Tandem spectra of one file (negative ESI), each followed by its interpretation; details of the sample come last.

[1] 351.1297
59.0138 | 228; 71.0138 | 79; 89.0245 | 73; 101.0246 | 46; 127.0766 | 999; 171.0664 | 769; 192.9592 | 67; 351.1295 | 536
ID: The ion is C14H23O10-. Estimated probability 1.00. Energy setting: 27.5.

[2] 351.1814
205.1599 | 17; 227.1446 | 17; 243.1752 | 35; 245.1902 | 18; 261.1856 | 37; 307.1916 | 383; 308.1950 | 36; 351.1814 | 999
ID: C19H27O6-; most likely C19H28O6 as [M-H]-. No structure assigned. Estimated probability 0.93. Energy setting: 27.5.

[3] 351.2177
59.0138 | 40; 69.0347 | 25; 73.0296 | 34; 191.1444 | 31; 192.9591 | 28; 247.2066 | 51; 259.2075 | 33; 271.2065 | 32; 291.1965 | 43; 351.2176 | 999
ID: The ion is C20H31O5-. Estimated probability 1.00. Energy setting: 27.5.

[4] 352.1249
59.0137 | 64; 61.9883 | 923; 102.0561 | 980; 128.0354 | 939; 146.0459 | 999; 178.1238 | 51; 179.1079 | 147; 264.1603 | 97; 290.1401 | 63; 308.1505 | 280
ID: Tentative composition C13H22NO10-. Estimated probability 0.79. Energy setting: 27.5.

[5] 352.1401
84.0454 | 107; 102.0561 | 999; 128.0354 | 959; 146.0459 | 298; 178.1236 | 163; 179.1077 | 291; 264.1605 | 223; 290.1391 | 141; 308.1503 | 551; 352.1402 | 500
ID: C17H22NO7-; most likely C17H23NO7 as [M-H]-. No structure assigned. Likely class: Carboxylic acids and derivatives. Estimated probability 0.97. Energy setting: 27.5.

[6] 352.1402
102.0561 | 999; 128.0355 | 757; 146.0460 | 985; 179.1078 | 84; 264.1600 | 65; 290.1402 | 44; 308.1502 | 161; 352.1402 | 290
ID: C17H22NO7-; most likely C17H23NO7 as [M-H]-. No structure assigned. Likely class: Carboxylic acids and derivatives. Estimated probability 0.99. Energy setting: 27.5.

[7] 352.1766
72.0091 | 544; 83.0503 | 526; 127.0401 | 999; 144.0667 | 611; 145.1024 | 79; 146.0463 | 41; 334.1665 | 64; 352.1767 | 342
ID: C18H26NO6-; most likely C18H27NO6 as [M-H]-. No structure assigned. Likely class: Carboxylic acids and derivatives. Estimated probability 0.99. Energy setting: 27.5.

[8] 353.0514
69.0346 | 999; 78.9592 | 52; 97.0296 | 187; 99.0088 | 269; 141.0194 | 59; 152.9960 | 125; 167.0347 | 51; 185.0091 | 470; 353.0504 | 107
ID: Tentative composition C15H13O10-. Estimated probability 0.51. Energy setting: 27.5.

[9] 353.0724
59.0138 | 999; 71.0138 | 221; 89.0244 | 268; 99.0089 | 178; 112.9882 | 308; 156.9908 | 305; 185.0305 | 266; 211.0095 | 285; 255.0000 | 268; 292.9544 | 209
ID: C12H17O12-; most likely C12H18O12 as [M-H]-. No structure assigned. Estimated probability 0.91. Energy setting: 27.5.
Chance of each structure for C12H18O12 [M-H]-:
  O=C1OC(C(O)CO)C(OC(=O)C(O)C(O)C(O)C(O)CO)C1=O (0.28)
  O=C1OC(C(O)C(O)O)C(O)=C1OC1OC(CO)C(O)C(O)C1O (0.05)
  O=C1OC(C(O)CO)C(OOC2OC(CO)C(O)C(O)C2O)=C1O (in silico) (0.05)
  none of these (0.62)

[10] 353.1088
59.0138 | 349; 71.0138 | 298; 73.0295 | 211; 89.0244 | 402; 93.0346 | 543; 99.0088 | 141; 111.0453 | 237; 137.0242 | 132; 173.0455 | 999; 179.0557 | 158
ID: The ion is C13H21O11-. Estimated probability 1.00. Energy setting: 27.5.

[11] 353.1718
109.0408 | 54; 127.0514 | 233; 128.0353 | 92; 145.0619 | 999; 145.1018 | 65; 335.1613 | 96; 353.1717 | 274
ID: C17H25N2O6-; most likely C17H26N2O6 as [M-H]-. No structure assigned. Estimated probability 0.93. Energy setting: 27.5.

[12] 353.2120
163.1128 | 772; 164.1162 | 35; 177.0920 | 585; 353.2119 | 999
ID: C23H29O3-; most likely C23H30O3 as [M-H]-. No structure assigned. Estimated probability 1.00. Energy setting: 27.5.
Chance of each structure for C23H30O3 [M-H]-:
  Cc1cc(Cc2cc(C)cc(C(C)(C)C=O)c2O)c(O)c(C(C)(C)C)c1 (in silico) (0.10)
  Cc1cc(C(C)(C)C)cc(Cc2cc(C(C)(C)C)cc(C=O)c2O)c1O (0.09)
  Cc1cc(Cc2cc(C=O)cc(C(C)(C)C)c2O)c(O)c(C(C)(C)C)c1 (in silico) (0.04)
  bis(3-tert-butyl-2-hydroxy-5-methylphenyl)methanone, Cc1cc(C(=O)c2cc(C)cc(C(C)(C)C)c2O)c(O)c(C(C)(C)C)c1 (0.03)
  none of these (0.74)

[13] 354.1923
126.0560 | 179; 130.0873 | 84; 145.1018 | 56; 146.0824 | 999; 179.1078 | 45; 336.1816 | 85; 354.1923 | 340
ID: The ion is C18H28NO6-. Estimated probability 1.00. Energy setting: 27.5.

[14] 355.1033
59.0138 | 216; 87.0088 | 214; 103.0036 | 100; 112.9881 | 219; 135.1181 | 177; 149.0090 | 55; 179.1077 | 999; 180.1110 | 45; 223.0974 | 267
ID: C16H19O9-; most likely C16H20O9 as [M-H]-. No structure assigned. Estimated probability 0.95. Energy setting: 27.5.

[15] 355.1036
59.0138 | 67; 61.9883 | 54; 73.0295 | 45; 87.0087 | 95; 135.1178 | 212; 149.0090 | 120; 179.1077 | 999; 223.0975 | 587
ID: C16H19O9-; most likely C16H20O9 as [M-H]-. No structure assigned. Estimated probability 0.94. Energy setting: 27.5.

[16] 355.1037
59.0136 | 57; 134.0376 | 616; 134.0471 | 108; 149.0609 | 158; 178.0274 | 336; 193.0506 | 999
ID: [M-H]- of C16H20O9: Feruloyl Hexoside, COc1cc(C=CC(=O)OC2OC(CO)C(O)C(O)C2O)ccc1O, or an isomer much like it. Estimated probability 0.93. Energy setting: 27.5.
Chance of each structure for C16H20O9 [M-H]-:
  Feruloyl Hexoside, COc1cc(C=CC(=O)OC2OC(CO)C(O)C(O)C2O)ccc1O (0.40)
  none of these (0.60)

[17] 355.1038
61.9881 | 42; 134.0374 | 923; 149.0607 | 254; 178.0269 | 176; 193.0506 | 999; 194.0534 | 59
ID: [M-H]- of C16H20O9: Feruloyl Hexoside, COc1cc(C=CC(=O)OC2OC(CO)C(O)C(O)C2O)ccc1O, or an isomer much like it. Estimated probability 0.93. Energy setting: 27.5.
Chance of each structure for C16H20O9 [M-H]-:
  Feruloyl Hexoside, COc1cc(C=CC(=O)OC2OC(CO)C(O)C(O)C2O)ccc1O (0.41)
  none of these (0.59)

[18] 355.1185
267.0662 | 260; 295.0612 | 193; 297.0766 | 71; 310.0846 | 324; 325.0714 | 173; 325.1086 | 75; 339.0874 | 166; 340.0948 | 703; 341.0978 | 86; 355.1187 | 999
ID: C20H19O6-; most likely C20H20O6 as [M-H]-. No structure assigned. Estimated probability 1.00. Energy setting: 27.5.
Chance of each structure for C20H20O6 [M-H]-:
  COc1cc(-c2oc3c(OC)cc(C=CCO)cc3c2CO)ccc1O (0.14)
  COc1cc(C2c3cc(O)c(OC)cc3C=C(C=O)C2CO)ccc1O (0.05)
  COc1cc(C=CC=O)cc(-c2cc(C=CCO)cc(OC)c2O)c1O (0.04)
  none of these (0.77)

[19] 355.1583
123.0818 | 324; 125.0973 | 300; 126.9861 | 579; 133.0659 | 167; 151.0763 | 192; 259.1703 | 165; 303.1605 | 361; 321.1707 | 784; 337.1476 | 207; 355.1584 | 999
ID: C18H27O5S-; most likely C18H28O5S as [M-H]-. No structure assigned. Estimated probability 0.81. Energy setting: 27.5.

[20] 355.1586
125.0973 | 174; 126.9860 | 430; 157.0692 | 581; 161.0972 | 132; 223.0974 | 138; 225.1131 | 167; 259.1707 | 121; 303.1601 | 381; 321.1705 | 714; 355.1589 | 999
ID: C18H27O5S-; most likely C18H28O5S as [M-H]-. No structure assigned. Estimated probability 0.82. Energy setting: 27.5.

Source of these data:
Species named by the depositors: Sagittaria trifolia
Mass spectrometer: Q Exactive
Dataset: Reference metabolome of Sagittaria trifolia, several tissues, redundant spectra removed
